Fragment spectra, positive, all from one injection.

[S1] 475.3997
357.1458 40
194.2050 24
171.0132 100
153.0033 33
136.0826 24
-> Unassigned. Retention time: 909 s.

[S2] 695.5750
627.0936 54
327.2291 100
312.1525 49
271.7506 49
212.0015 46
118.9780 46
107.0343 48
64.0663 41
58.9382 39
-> No confident match or formula. Retention time: 910 s.

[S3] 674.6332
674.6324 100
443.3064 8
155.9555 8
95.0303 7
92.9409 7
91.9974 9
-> Unassigned. Retention time: 921 s.

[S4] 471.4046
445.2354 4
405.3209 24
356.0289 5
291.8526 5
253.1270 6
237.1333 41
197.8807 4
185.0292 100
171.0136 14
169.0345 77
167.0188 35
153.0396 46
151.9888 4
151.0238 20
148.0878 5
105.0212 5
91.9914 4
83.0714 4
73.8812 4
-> No annotation. Retention time: 921 s.

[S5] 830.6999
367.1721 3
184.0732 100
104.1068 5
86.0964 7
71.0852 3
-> Level 3: PC O-40:1 | C48H96NO7P | [M+H]+. Retention time: 925 s.

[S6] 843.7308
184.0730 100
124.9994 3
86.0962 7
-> Peaks explained: 184.0730 C5H15NO4P+, 86.0962 C5H12N+. The ion is C49H100N2O6P+. Likely class: Sphingolipids. Retention time: 925 s.

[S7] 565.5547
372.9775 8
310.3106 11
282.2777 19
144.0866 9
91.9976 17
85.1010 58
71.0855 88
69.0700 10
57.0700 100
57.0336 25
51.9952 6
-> The ion is C37H73O3+. This ion alone may not settle the call. Retention time: 931 s.

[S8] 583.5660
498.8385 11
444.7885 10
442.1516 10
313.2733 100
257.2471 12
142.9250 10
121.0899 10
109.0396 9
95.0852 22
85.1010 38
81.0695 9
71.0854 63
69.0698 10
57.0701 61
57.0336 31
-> The ion is C37H75O4+. Retention time: 933 s.

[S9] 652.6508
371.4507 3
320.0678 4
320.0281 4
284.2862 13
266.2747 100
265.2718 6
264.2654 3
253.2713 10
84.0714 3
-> Unknown. Retention time: 936 s.

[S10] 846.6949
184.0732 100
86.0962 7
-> PC 40:0, C48H96NO8P, [M+H]+; phosphatidylcholine by its class-specific fragments. Retention time: 937 s.

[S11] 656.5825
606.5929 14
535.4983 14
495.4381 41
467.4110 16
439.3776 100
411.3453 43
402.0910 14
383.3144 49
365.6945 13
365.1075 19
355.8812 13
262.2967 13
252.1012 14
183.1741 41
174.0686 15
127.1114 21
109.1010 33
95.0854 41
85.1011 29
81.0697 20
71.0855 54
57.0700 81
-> [M+NH4]+ of TG 36:0, C39H74O6 (rule-based lipid annotation). Retention time: 938 s.

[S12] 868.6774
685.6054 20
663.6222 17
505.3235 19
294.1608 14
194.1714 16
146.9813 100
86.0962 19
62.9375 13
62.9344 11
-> Lipid PC 40:0 (C48H96NO8P, [M+Na]+); chains and positions are not fixed. This ion alone may not settle the call. Retention time: 938 s.

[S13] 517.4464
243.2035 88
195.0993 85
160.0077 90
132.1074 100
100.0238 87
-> Not annotated. Retention time: 941 s.

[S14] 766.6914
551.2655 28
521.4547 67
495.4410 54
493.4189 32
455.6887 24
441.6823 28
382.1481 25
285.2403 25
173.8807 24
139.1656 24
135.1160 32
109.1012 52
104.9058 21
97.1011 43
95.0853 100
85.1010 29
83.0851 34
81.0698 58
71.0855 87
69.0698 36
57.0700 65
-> [M+NH4]+ of TG 44:1, C47H88O6 (rule-based lipid annotation). Retention time: 943 s.

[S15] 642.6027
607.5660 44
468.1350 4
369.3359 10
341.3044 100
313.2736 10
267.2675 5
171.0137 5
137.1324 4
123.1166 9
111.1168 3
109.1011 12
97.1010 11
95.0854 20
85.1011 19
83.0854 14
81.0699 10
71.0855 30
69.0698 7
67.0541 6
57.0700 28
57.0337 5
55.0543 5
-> Fragments are those of a diacylglycerol. Mass fits DG 18:0_18:0, C39H76O5, as [M+NH4]+. Retention time: 943 s.

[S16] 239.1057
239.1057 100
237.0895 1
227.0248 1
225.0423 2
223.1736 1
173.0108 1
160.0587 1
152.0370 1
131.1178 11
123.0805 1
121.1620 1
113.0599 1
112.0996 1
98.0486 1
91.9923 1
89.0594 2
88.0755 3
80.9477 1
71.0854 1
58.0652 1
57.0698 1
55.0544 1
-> Fragment formulas: 152.0370 C4H10NO3S+, 131.1178 C6H15N2O+, 123.0805 C8H11O+, 113.0599 C6H9O2+, 89.0594 C4H9O2+, 88.0755 C4H10NO+. [M+H]+ of C8H18N2O4S: 4-(2-Hydroxyethyl)-1-piperazineethanesulfonic acid, O=S(=O)(O)CCN1CCN(CCO)CC1. Retention time: 944 s.
Candidates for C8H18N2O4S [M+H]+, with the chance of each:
- 4-(2-Hydroxyethyl)-1-piperazineethanesulfonic acid, O=S(=O)(O)CCN1CCN(CCO)CC1 0.94
- none of these 0.06

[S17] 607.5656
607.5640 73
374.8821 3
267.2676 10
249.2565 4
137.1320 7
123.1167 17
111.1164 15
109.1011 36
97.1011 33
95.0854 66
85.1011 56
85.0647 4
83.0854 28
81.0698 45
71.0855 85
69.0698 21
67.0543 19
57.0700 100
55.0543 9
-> The ion is C39H75O4+. Likely class: Glycerolipids. Retention time: 944 s.

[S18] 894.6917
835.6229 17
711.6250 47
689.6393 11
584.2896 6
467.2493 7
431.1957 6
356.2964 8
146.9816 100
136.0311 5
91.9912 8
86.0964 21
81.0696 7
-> Lipid PC 42:1 (C50H98NO8P, [M+Na]+); chains and positions are not fixed. This ion alone may not settle the call. Retention time: 945 s.

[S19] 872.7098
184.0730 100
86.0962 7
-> C50H99NO8P+; most likely C50H98NO8P as [M+H]+. No structure assigned. Retention time: 949 s.

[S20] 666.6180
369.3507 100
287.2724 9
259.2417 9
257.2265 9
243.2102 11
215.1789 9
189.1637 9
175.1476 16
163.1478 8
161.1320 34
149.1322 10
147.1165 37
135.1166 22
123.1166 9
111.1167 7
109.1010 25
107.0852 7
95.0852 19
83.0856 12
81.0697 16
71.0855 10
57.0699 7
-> [M+NH4]+ of CE 18:2, C45H76O2 (rule-based lipid annotation). Retention time: 949 s.

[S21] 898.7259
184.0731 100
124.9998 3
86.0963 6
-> Fragment formulas: 184.0731 C5H15NO4P+, 86.0963 C5H12N+. C52H101NO8P+; most likely C52H100NO8P as [M+H]+. No structure assigned. Retention time: 952 s.

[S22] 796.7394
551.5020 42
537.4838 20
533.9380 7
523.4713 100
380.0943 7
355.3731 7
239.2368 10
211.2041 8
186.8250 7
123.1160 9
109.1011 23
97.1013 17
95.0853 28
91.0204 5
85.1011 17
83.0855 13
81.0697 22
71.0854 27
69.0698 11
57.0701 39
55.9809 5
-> Fragments: 551.5020 C35H67O4+, 523.4713 C33H63O4+, 57.0701 C4H9+. triacylglycerol; TG 46:0; C49H94O6; [M+NH4]+. Retention time: 957 s.

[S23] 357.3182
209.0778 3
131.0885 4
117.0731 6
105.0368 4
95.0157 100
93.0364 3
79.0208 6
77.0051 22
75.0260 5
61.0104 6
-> Not annotated. Retention time: 965 s.

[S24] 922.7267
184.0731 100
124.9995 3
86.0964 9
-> Assigned ions: 184.0731 C5H15NO4P+, 86.0964 C5H12N+. Level 3: PC 46:4 | C54H100NO8P | [M+H]+. Only the total of carbons and double bonds is known. Retention time: 970 s.

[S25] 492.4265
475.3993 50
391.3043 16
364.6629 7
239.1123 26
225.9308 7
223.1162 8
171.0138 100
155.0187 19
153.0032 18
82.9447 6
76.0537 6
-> No confident match or formula. Retention time: 971 s.

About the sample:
Organism or sample type: Homo sapiens
Instrument: Thermo Q Exactive Orbitrap
Method: reversed phase C18, positive mode
Time: 24 hours
Treatment: 13C3 serine tracer
Material: lung cancer cells
Genotype: wild type
Strain: A549
Title: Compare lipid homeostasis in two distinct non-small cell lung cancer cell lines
